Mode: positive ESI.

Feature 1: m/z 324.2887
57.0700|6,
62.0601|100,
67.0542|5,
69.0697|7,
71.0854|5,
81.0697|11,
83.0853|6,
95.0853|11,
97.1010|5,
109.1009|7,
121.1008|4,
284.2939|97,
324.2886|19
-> Level 3: NAE 18:2 | C20H37NO2 | [M+H]+. Double-bond position and branching are not determined. Retention 522 s.

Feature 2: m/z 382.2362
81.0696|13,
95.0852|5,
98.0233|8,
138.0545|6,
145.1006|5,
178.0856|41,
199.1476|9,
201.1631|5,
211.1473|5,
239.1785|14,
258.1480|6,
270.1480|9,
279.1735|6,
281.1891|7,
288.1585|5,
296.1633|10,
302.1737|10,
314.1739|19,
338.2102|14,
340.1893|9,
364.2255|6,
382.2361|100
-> Peaks explained: 314.1739 C19H24NO3+, 239.1785 C18H23+, 178.0856 C10H12NO2+. Ion formula C24H32NO3+; adduct and structure open. Retention 530 s.

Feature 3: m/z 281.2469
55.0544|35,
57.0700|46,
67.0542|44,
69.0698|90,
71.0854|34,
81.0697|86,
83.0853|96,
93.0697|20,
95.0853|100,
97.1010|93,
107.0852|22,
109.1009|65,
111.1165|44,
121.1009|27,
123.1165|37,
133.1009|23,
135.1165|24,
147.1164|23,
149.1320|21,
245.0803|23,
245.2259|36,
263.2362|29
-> Peaks explained: 97.1010 C7H13+, 95.0853 C7H11+, 83.0853 C6H11+. Ion formula C18H33O2+; adduct and structure open. Class: Fatty Acyls. Retention 525 s.

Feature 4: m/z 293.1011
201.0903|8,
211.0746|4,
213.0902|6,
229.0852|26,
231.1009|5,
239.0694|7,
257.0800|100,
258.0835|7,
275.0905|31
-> [M+H]+, C15H16O6, COc1cc(O)c2c(c1)C1=CC(O)C(O)CC1(C)OC2=O, Altenuene [level 2]. Retention 531 s.

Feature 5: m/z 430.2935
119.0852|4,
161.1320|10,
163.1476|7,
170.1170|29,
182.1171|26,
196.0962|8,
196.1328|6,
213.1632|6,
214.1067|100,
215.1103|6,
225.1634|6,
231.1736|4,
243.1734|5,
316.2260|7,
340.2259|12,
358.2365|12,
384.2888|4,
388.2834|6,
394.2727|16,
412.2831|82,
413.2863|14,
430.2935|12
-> [M+H]+ of C26H39NO4; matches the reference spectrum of C1(C)OC1(C)C1C=CC2CC(C)CC(C)C2C1C(=O)c1c(O)c(C(C)CC)n(C)c1O. A positional isomer or stereoisomer could give the same spectrum. Retention 530 s.

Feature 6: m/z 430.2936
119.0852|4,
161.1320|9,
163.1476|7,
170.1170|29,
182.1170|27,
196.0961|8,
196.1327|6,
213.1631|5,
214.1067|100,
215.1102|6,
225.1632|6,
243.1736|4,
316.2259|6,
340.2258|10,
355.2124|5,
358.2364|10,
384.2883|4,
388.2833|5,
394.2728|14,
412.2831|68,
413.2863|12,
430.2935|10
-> C26H39NO4, [M+H]+, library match (level 2). SMILES CCC(C)c1c(O)c(C(=O)C2C3C(C)CC(C)CC3C=CC2C2(C)OC2C)c(O)n1C. Retention 540 s.

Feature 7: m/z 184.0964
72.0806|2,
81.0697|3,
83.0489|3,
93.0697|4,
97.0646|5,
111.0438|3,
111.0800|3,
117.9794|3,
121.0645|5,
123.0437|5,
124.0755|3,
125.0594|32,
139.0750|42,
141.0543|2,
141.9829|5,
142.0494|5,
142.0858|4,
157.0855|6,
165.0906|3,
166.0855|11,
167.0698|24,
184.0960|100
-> Likely formula C9H13NO3 ([M+H]+, ion C9H14NO3+). Retention 543 s.
Possible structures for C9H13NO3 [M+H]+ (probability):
  0.15 3-Aipta, CC(=O)C1=C(O)C(C(C)C)NC1=O
  0.85 not listed

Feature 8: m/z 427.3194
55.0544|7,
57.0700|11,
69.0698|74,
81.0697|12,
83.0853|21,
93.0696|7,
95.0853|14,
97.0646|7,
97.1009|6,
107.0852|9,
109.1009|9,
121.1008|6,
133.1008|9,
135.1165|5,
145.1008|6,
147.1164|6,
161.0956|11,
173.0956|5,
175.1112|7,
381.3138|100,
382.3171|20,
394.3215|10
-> Main product ions: 381.3138 C27H41O+, 83.0853 C6H11+, 69.0698 C5H9+. Likely formula C28H42O3 ([M+H]+, ion C28H43O3+). Class: Steroids and steroid derivatives. Retention 543 s.

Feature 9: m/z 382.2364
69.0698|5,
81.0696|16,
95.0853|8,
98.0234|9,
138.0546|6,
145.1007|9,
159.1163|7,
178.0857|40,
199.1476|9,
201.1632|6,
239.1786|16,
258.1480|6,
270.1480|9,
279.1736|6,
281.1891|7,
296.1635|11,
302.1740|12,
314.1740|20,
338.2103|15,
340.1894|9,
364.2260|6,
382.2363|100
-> Ion formula C24H32NO3+; adduct and structure open. Retention 541 s.

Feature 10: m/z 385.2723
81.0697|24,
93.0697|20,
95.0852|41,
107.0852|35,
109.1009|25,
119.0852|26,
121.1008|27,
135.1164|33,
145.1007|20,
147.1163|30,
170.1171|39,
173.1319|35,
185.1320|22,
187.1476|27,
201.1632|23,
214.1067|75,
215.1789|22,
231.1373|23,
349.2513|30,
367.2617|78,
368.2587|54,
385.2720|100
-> Ion formula C25H37O3+; adduct and structure open. Retention 531 s.

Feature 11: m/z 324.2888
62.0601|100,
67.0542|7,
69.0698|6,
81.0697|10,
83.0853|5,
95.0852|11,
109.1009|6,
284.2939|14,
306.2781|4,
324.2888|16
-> Lipid NAE 18:2 (C20H37NO2, [M+H]+); chains and positions are not fixed. Retention 533 s.

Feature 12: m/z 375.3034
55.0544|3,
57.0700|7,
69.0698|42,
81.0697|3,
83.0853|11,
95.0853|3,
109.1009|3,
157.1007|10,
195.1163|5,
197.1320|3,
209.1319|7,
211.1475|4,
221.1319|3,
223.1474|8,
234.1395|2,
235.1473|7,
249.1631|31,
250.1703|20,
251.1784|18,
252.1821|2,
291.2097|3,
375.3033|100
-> Fragment formulas: 251.1784 C19H23+, 249.1631 C19H21+, 69.0698 C5H9+. Ion formula C28H39+; adduct and structure open. Retention 523 s.

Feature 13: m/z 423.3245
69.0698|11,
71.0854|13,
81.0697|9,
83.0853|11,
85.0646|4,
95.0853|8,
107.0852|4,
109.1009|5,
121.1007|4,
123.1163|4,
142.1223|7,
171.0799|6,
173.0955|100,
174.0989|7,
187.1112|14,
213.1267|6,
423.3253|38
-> Ion formula C29H43O2+; adduct and structure open. Retention 535 s.

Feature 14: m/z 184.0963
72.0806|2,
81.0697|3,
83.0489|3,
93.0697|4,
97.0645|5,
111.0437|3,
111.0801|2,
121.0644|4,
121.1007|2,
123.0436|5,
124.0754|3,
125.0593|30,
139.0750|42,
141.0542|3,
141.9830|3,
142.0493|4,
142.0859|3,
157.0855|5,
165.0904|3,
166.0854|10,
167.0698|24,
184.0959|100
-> Likely formula C9H13NO3 ([M+H]+, ion C9H14NO3+). Retention 532 s.
Possible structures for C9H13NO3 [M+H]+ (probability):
  0.15 3-Aipta, CC(=O)C1=C(O)C(C(C)C)NC1=O
  0.85 not listed

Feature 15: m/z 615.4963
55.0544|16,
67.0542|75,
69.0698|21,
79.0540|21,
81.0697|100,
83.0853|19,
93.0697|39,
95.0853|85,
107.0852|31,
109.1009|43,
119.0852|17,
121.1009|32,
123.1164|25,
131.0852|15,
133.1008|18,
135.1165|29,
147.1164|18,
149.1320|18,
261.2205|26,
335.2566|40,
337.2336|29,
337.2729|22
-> Fragments: 335.2566 C21H35O3+, 109.1009 C8H13+, 95.0853 C7H11+, 93.0697 C7H9+, 81.0697 C6H9+, 67.0542 C5H7+. Ion formula C39H67O5+; adduct and structure open. Retention 539 s.

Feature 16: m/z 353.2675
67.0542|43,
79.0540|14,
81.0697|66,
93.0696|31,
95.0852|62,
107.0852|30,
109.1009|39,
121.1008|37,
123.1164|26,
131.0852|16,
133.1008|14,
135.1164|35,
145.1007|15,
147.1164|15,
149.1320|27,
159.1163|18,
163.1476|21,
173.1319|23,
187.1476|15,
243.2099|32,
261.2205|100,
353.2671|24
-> Ion formula C21H37O4+; adduct and structure open. Retention 537 s.

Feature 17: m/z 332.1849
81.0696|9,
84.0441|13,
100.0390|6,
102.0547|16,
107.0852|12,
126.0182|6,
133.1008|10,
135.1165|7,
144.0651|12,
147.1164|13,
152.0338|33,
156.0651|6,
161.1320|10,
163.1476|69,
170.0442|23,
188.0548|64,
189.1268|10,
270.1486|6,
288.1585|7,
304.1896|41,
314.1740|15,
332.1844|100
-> Ion formula C19H26NO4+; adduct and structure open. Retention 522 s.

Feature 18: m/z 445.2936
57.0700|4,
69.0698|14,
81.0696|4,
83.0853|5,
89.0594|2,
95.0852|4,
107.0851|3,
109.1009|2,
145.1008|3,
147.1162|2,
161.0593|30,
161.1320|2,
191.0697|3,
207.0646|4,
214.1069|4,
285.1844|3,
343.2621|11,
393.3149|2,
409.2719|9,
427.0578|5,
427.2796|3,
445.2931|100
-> Fragments: 409.2719 C27H37O3+, 343.2621 C23H35O2+, 161.0593 C10H9O2+, 69.0698 C5H9+. Ion formula C27H41O5+; adduct and structure open. Retention 538 s.

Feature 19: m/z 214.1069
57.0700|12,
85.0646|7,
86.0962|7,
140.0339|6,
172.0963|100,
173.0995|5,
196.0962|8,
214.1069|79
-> Main product ions: 172.0963 C8H14NO3+, 57.0700 C4H9+. Ion formula C10H16NO4+; adduct and structure open. Retention 526 s.

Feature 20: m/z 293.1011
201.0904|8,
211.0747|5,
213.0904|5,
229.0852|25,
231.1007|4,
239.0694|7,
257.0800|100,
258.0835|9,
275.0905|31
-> Fragment formulas: 275.0905 C15H15O5+, 257.0800 C15H13O4+, 239.0694 C15H11O3+, 229.0852 C14H13O3+, 213.0904 C14H13O2+, 201.0904 C13H13O2+. [M+H]+ of Altenuene (C15H16O6); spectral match. COc1cc(O)c2c(c1)C1=CC(O)C(O)CC1(C)OC2=O. Retention 542 s.

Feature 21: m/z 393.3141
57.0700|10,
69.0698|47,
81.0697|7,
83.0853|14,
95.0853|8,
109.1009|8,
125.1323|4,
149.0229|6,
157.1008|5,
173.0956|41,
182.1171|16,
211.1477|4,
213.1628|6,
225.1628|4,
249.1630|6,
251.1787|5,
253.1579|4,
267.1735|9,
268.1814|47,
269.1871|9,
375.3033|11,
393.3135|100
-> Assigned ions: 375.3033 C28H39+, 173.0956 C12H13O+, 83.0853 C6H11+, 69.0698 C5H9+. Ion formula C28H41O+; adduct and structure open. Retention 524 s.

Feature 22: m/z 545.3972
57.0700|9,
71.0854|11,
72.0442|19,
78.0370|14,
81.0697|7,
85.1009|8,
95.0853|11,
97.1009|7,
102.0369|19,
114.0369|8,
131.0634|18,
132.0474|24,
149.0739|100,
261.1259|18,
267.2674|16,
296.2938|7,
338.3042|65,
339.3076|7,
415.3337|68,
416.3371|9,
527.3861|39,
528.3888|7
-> Likely formula C29H56N2O5S ([M+H]+, ion C29H57N2O5S+). Retention 525 s.
Possible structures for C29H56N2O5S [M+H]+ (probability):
  0.21 CCCCCCCCCCCCCCCCCC(=O)SCCNC(=O)CCNC(=O)C(O)C(C)(C)CO (in silico)
  0.79 not listed

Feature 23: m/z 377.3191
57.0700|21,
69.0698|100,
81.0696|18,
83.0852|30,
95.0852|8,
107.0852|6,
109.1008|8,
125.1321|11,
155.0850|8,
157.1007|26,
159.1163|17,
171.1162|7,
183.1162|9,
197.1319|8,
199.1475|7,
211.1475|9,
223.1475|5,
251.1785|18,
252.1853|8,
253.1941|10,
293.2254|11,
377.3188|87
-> Ion formula C28H41+; adduct and structure open. Retention 534 s.

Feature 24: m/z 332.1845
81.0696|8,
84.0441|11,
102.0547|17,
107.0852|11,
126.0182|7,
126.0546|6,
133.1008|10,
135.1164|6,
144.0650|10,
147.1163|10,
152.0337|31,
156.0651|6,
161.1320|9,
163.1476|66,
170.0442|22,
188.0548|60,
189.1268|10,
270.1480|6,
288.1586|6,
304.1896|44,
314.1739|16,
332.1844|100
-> Ion formula C19H26NO4+; adduct and structure open. Retention 534 s.

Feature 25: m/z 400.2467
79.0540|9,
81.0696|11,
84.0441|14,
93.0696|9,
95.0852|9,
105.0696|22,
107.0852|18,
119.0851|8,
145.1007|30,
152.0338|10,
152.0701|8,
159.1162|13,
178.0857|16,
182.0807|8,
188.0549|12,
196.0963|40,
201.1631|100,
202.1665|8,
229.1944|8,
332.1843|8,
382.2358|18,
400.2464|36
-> Level 2: Altersetin | C24H33NO4 | [M+H]+ | CC=CC=CC1C=CC2CC(C)CCC2C1(C)C(O)=C1C(=O)C(C(C)O)N=C1O The spectrum does not separate it from CC=CC=CC1C=CC2CC(C)CCC2C1(C)C(=O)c1c(O)[nH]c(C(C)O)c1O. Retention 528 s.

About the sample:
Source: Alternaria
Mass spectrometer: Q Exactive
Sample: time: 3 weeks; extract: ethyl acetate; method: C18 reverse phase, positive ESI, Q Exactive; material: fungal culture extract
Data set: Chemical and Genetic Fungal Diversity
Keywords: LCMS, ALTERNARIA
